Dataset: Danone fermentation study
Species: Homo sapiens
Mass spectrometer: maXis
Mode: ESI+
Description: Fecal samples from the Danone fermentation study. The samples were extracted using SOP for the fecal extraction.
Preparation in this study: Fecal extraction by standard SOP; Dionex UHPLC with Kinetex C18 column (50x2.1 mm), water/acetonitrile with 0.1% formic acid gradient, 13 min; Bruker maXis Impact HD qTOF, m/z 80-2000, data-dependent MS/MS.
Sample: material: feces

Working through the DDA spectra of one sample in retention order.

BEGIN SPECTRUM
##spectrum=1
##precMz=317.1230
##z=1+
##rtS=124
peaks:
149.0590;1000 C9H9O2+
209.0800;249 C11H13O4+
197.0807;190 C10H13O4+
150.0638;176
182.0555;155
281.1030;137
194.0556;124
227.0915;114 C11H15O5+ loss of C3H6O3
105.0333;110 C7H5O+
185.0796;99 C9H13O4+
END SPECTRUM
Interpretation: The ion is C14H21O8+. Possibly formed in the source. Estimated probability 0.98.

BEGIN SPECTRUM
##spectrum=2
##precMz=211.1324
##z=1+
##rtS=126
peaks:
149.0586;1000 C9H9O2+ loss of C3H10O
105.0337;389 C7H5O+
99.0434;188 C5H7O2+
211.1309;167 C12H19O3+ (precursor)
95.0475;154
158.9819;150
164.0209;150
193.1537;143
169.1290;116
131.0160;109
END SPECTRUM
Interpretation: The ion is C12H19O3+. Estimated probability 0.99.
Candidates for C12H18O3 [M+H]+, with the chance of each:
Jasmonic acid, CCC=CCC1C(=O)CCC1CC(=O)O, p=0.07
2-(4-oxo-5-pentylcyclopent-2-en-1-yl)acetic acid, CCCCCC1C(=O)C=CC1CC(=O)O, p=0.04
not listed, p=0.89

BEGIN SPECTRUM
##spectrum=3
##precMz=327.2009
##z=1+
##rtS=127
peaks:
133.0849;1000 C6H13O3+ from *CCOCCOCCO
327.1992;972 C14H31O8+ (precursor)
89.0592;793 C4H9O2+ from *CCOCCO
177.1128;494 C8H17O4+ from *CCOCCOCCOCCO
134.0885;269
239.1451;191
325.2071;112
107.0428;106
174.0877;94
309.1921;86
END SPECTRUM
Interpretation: Best structure, with high confidence: heptaethylene glycol, OCCOCCOCCOCCOCCOCCOCCO (C14H30O8, [M+H]+). Class: Organooxygen compounds. Estimated probability 1.00.
Candidates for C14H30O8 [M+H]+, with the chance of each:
heptaethylene glycol, OCCOCCOCCOCCOCCOCCOCCO, p=1.00
not listed, p=0.00

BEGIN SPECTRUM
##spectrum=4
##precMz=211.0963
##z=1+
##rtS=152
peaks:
193.0858;1000 C11H13O3+ loss of H2O
149.0595;279 C9H9O2+ loss of C2H6O2
211.0955;231 C11H15O4+ (precursor)
123.0438;190 C7H7O2+ loss of C4H8O2
165.0908;165 C10H13O2+ loss of CH2O2
194.0895;88
150.0637;29
175.0745;28
166.0941;22
END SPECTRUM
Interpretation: The ion is C11H15O4+. Estimated probability 1.00.

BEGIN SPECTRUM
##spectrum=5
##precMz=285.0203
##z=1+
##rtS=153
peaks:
156.0110;1000 C6H6NO2S+ from *S(=O)(=O)c1ccc(N)cc1
285.0207;467 C10H10ClN4O2S+ (precursor)
108.0438;235 C6H6NO+
92.0493;193 C6H6N+ from *c1ccc(N)cc1
157.0130;92
130.0160;92 C4H5ClN3+ from *Nc1ccc(Cl)nn1
283.1518;48
158.0110;43 C5H5ClN3O+
109.0475;21
END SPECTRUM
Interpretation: Best structure, with high confidence: Sulfachloropyridazine, Nc1ccc(S(=O)(=O)Nc2ccc(Cl)nn2)cc1 (C10H9ClN4O2S, [M+H]+). Class: Benzene and substituted derivatives. Estimated probability 0.91.
Candidates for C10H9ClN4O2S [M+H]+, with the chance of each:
Sulfachloropyridazine, Nc1ccc(S(=O)(=O)Nc2ccc(Cl)nn2)cc1, p=0.91
Sulfaclozine, Nc1ccc(S(=O)(=O)Nc2cncc(Cl)n2)cc1, p=0.04
not listed, p=0.05
